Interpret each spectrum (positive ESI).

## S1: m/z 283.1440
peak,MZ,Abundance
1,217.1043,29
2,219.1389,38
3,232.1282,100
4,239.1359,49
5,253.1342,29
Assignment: No confident match or formula.

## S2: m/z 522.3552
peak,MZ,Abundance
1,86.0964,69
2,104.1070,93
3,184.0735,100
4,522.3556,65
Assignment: Ion formula C26H53NO7P+; adduct and structure open. Class: Glycerophospholipids. Estimated probability 1.00.
Annotated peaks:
- 522.3556: C26H53NO7P+ precursor
- 184.0735: C5H15NO4P+
- 104.1070: C5H14NO+
- 86.0964: C5H12N+

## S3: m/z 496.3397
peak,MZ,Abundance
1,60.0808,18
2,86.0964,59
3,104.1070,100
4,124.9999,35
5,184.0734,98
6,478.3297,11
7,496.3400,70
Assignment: LPC 16:0, C24H50NO7P, [M+H]+; lysophosphatidylcholine by its class-specific fragments.
Annotated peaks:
- 496.3400: C24H51NO7P+ precursor
- 478.3297: C24H49NO6P+ loss of H2O
- 184.0734: C5H15NO4P+
- 124.9999: C2H6O4P+
- 104.1070: C5H14NO+
- 86.0964: C5H12N+
- 60.0808: C3H10N+

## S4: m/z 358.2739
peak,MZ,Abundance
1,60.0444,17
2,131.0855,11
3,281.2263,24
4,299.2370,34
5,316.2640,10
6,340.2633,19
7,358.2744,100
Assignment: Ion formula C23H36NO2+; adduct and structure open. Estimated probability 0.99.
Annotated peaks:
- 358.2744: C23H36NO2+ precursor
- 340.2633: C23H34NO+ loss of H2O
- 316.2640: C21H34NO+ loss of C2H2O
- 299.2370: C21H31O+ loss of C2H5NO
- 281.2263: C21H29+ loss of C2H7NO2
- 131.0855: C10H11+
- 60.0444: C2H6NO+

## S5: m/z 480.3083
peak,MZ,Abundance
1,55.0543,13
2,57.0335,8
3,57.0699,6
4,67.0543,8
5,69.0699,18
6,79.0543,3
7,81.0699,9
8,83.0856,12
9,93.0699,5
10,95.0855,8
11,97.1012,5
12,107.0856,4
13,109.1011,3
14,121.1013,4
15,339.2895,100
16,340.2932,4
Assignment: lysophosphatidylethanolamine; LPE 18:1; C23H46NO7P; [M+H]+.
Annotated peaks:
- 339.2895: C21H39O3+
- 97.1012: C7H13+
- 95.0855: C7H11+
- 93.0699: C7H9+
- 83.0856: C6H11+
- 81.0699: C6H9+
- 69.0699: C5H9+
- 67.0543: C5H7+
- 57.0699: C4H9+
- 57.0335: C3H5O+
- 55.0543: C4H7+

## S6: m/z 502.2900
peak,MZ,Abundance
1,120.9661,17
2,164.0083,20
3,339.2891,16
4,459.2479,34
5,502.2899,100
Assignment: C23H46NNaO7P+; most likely C23H46NO7P as [M+Na]+. No structure assigned. Class: Glycerophospholipids. Estimated probability 0.99.
Annotated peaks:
- 502.2899: C23H46NNaO7P+ precursor
- 459.2479: C21H41NaO7P+ loss of C2H5N
- 339.2891: C21H39O3+
- 164.0083: C2H8NNaO4P+

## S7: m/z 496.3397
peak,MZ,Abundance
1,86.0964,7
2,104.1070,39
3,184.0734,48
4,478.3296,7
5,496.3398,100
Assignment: Ion formula C24H51NO7P+; adduct and structure open. Class: Glycerophospholipids. Estimated probability 1.00.
Annotated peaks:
- 496.3398: C24H51NO7P+ precursor
- 478.3296: C24H49NO6P+ loss of H2O
- 184.0734: C5H15NO4P+
- 104.1070: C5H14NO+
- 86.0964: C5H12N+

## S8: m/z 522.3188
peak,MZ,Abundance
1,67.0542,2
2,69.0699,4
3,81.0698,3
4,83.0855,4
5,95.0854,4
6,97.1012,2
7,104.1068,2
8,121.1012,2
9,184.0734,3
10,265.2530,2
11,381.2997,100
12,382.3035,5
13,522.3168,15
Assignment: Ion formula C25H49NO8P+; adduct and structure open. Class: Glycerophospholipids. Estimated probability 1.00.
Annotated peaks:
- 522.3168: C25H49NO8P+ precursor
- 381.2997: C23H41O4+

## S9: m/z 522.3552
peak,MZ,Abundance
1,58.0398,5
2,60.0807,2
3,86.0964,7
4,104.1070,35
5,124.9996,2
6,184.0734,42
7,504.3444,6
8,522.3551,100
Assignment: [M+H]+ of LPC 18:1, C26H52NO7P (rule-based lipid annotation).
Annotated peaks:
- 522.3551: C26H53NO7P+ precursor
- 504.3444: C26H51NO6P+ loss of H2O
- 184.0734: C5H15NO4P+
- 124.9996: C2H6O4P+
- 104.1070: C5H14NO+
- 86.0964: C5H12N+
- 60.0807: C3H10N+

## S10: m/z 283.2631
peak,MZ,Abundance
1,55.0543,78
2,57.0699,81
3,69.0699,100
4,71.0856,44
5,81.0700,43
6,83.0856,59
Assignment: Ion formula C18H35O2+; adduct and structure open. Class: Fatty Acyls. Estimated probability 1.00.
Annotated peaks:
- 83.0856: C6H11+
- 81.0700: C6H9+
- 71.0856: C5H11+
- 69.0699: C5H9+
- 57.0699: C4H9+
- 55.0543: C4H7+

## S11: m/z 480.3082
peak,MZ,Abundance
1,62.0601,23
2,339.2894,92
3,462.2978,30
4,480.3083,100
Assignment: C23H47NO7P+; most likely C23H46NO7P as [M+H]+. No structure assigned. Class: Glycerophospholipids. Estimated probability 0.98.
Annotated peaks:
- 480.3083: C23H47NO7P+ precursor
- 462.2978: C23H45NO6P+ loss of H2O
- 339.2894: C21H39O3+
- 62.0601: C2H8NO+

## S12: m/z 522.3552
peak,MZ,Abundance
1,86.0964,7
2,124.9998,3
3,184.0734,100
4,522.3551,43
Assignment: Ion formula C26H53NO7P+; adduct and structure open. Class: Glycerophospholipids. Estimated probability 1.00.
Annotated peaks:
- 522.3551: C26H53NO7P+ precursor
- 184.0734: C5H15NO4P+
- 86.0964: C5H12N+

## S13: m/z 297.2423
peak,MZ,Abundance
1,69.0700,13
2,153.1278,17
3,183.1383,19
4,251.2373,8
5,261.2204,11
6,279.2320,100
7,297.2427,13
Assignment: Ion formula C18H33O3+; adduct and structure open. Estimated probability 1.00.
Annotated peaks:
- 297.2427: C18H33O3+ precursor
- 279.2320: C18H31O2+ loss of H2O
- 261.2204: C18H29O+ loss of 2 H2O
- 251.2373: C17H31O+ loss of CH2O2
- 183.1383: C11H19O2+
- 153.1278: C10H17O+
- 69.0700: C5H9+

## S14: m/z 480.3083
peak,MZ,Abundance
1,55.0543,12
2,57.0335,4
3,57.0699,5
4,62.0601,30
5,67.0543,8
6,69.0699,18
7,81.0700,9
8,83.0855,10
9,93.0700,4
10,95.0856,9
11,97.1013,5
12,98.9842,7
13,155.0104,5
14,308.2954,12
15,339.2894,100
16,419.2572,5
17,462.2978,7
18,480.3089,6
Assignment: Fragments are those of a lysophosphatidylethanolamine. Mass fits LPE 18:1, C23H46NO7P, as [M+H]+.
Annotated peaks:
- 480.3089: C23H47NO7P+ precursor
- 462.2978: C23H45NO6P+ loss of H2O
- 339.2894: C21H39O3+
- 308.2954: C20H38NO+
- 155.0104: C3H8O5P+
- 98.9842: H4O4P+
- 97.1013: C7H13+
- 95.0856: C7H11+
- 93.0700: C7H9+
- 83.0855: C6H11+
- 81.0700: C6H9+
- 69.0699: C5H9+
- 67.0543: C5H7+
- 62.0601: C2H8NO+
- 57.0699: C4H9+
- 57.0335: C3H5O+
- 55.0543: C4H7+

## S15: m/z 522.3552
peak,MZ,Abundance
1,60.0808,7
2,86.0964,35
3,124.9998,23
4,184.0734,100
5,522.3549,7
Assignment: Ion formula C26H53NO7P+; adduct and structure open. Class: Glycerophospholipids. Estimated probability 1.00.
Annotated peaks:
- 522.3549: C26H53NO7P+ precursor
- 184.0734: C5H15NO4P+
- 124.9998: C2H6O4P+
- 86.0964: C5H12N+
- 60.0808: C3H10N+

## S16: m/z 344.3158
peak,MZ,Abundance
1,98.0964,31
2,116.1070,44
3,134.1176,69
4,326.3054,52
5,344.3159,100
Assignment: C20H42NO3+; most likely C20H41NO3 as [M+H]+. No structure assigned. Class: Fatty Acyls. Estimated probability 1.00.
Annotated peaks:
- 344.3159: C20H42NO3+ precursor
- 326.3054: C20H40NO2+ loss of H2O
- 134.1176: C6H16NO2+
- 116.1070: C6H14NO+
- 98.0964: C6H12N+
Possible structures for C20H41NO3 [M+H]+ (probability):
- N,N-bis(2-hydroxypropyl)tetradecanamide, CCCCCCCCCCCCCC(=O)N(CC(C)O)CC(C)O 0.48
- something else 0.52

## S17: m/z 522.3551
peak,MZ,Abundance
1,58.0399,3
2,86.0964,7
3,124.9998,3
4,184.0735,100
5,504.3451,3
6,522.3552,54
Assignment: Ion formula C26H53NO7P+; adduct and structure open. Class: Glycerophospholipids. Estimated probability 1.00.
Annotated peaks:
- 522.3552: C26H53NO7P+ precursor
- 184.0735: C5H15NO4P+
- 86.0964: C5H12N+

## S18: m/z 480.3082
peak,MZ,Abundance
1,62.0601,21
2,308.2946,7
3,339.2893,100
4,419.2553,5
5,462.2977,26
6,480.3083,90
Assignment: Fragments are those of a lysophosphatidylethanolamine. Mass fits LPE 18:1, C23H46NO7P, as [M+H]+.
Annotated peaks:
- 480.3083: C23H47NO7P+ precursor
- 462.2977: C23H45NO6P+ loss of H2O
- 419.2553: C21H40O6P+ loss of C2H7NO
- 339.2893: C21H39O3+
- 308.2946: C20H38NO+
- 62.0601: C2H8NO+

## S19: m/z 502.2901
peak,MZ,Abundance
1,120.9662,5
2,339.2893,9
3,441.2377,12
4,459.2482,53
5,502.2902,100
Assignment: C23H46NNaO7P+; most likely C23H46NO7P as [M+Na]+. No structure assigned. Class: Glycerophospholipids. Estimated probability 0.99.
Annotated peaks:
- 502.2902: C23H46NNaO7P+ precursor
- 459.2482: C21H41NaO7P+ loss of C2H5N
- 441.2377: C21H39NaO6P+ loss of C2H7NO
- 339.2893: C21H39O3+

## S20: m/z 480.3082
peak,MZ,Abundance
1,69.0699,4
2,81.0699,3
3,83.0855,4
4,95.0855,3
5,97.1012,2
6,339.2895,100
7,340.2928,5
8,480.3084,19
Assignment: [M+H]+ of LPE 18:1, C23H46NO7P (rule-based lipid annotation).
Annotated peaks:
- 480.3084: C23H47NO7P+ precursor
- 339.2895: C21H39O3+
- 69.0699: C5H9+

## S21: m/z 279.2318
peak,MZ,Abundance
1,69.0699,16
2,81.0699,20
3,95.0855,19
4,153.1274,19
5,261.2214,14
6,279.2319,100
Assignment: Ion formula C18H31O2+; adduct and structure open. Estimated probability 0.96.
Annotated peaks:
- 279.2319: C18H31O2+ precursor
- 261.2214: C18H29O+ loss of H2O
- 153.1274: C10H17O+
- 95.0855: C7H11+
- 81.0699: C6H9+
- 69.0699: C5H9+

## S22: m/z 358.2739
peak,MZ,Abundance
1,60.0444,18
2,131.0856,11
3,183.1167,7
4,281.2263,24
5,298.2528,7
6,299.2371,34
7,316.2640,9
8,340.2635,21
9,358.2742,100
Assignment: Ion formula C23H36NO2+; adduct and structure open. Estimated probability 0.99.
Annotated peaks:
- 358.2742: C23H36NO2+ precursor
- 340.2635: C23H34NO+ loss of H2O
- 316.2640: C21H34NO+ loss of C2H2O
- 299.2371: C21H31O+ loss of C2H5NO
- 298.2528: C21H32N+ loss of C2H4O2
- 281.2263: C21H29+ loss of C2H7NO2
- 183.1167: C14H15+
- 131.0856: C10H11+
- 60.0444: C2H6NO+

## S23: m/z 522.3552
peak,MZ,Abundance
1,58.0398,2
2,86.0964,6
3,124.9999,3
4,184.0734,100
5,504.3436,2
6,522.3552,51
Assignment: Ion formula C26H53NO7P+; adduct and structure open. Class: Glycerophospholipids. Estimated probability 1.00.
Annotated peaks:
- 522.3552: C26H53NO7P+ precursor
- 184.0734: C5H15NO4P+
- 86.0964: C5H12N+

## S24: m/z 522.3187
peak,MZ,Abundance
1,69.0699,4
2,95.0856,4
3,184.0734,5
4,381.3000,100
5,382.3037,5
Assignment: Ion formula C25H49NO8P+; adduct and structure open. Class: Glycerophospholipids. Estimated probability 0.99.
Annotated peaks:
- 381.3000: C23H41O4+
- 184.0734: C5H15NO4P+
- 95.0856: C7H11+
- 69.0699: C5H9+

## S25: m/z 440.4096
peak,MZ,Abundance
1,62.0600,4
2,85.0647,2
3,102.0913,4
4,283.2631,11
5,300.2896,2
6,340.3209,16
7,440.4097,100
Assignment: C27H54NO3+; most likely C27H53NO3 as [M+H]+. No structure assigned. Class: Fatty Acyls. Estimated probability 0.98.
Annotated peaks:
- 440.4097: C27H54NO3+ precursor
- 340.3209: C21H42NO2+
- 300.2896: C18H38NO2+
- 283.2631: C18H35O2+
- 102.0913: C5H12NO+
- 85.0647: C5H9O+
- 62.0600: C2H8NO+
Possible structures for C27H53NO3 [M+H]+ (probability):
- CCCCCCCCCCCCCCCC(=O)OCCN1C(C)(C)CC(O)CC1(C)C (in silico) 0.20
- something else 0.80

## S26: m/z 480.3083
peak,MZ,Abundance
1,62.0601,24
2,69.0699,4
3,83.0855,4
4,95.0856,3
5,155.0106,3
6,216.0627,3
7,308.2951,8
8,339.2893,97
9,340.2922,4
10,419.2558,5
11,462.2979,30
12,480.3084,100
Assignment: [M+H]+ of LPE 18:1, C23H46NO7P (rule-based lipid annotation). Double-bond position and branching are not determined.
Annotated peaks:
- 480.3084: C23H47NO7P+ precursor
- 462.2979: C23H45NO6P+ loss of H2O
- 419.2558: C21H40O6P+ loss of C2H7NO
- 339.2893: C21H39O3+
- 308.2951: C20H38NO+
- 69.0699: C5H9+
- 62.0601: C2H8NO+

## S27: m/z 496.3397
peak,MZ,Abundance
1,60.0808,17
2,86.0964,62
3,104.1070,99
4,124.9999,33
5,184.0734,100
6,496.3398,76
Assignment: Level 3: LPC 16:0 | C24H50NO7P | [M+H]+.
Annotated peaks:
- 496.3398: C24H51NO7P+ precursor
- 184.0734: C5H15NO4P+
- 124.9999: C2H6O4P+
- 104.1070: C5H14NO+
- 86.0964: C5H12N+
- 60.0808: C3H10N+

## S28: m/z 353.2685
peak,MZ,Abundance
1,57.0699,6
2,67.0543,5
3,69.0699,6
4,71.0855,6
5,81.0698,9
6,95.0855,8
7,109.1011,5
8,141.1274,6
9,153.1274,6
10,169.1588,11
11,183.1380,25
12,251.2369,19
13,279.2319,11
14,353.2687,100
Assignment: Best ion formula, uncertain: C21H37O4+. Estimated probability 0.70.
Annotated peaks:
- 353.2687: C21H37O4+ precursor
- 279.2319: C18H31O2+ loss of C3H6O2
- 251.2369: C17H31O+
- 183.1380: C11H19O2+
- 169.1588: C11H21O+
- 153.1274: C10H17O+
- 141.1274: C9H17O+
- 109.1011: C8H13+
- 95.0855: C7H11+
- 81.0698: C6H9+
- 71.0855: C5H11+
- 69.0699: C5H9+
- 67.0543: C5H7+
- 57.0699: C4H9+

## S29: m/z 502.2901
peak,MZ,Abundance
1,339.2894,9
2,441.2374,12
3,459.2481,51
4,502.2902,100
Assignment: C23H46NNaO7P+; most likely C23H46NO7P as [M+Na]+. No structure assigned. Class: Glycerophospholipids. Estimated probability 0.99.
Annotated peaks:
- 502.2902: C23H46NNaO7P+ precursor
- 459.2481: C21H41NaO7P+ loss of C2H5N
- 441.2374: C21H39NaO6P+ loss of C2H7NO
- 339.2894: C21H39O3+
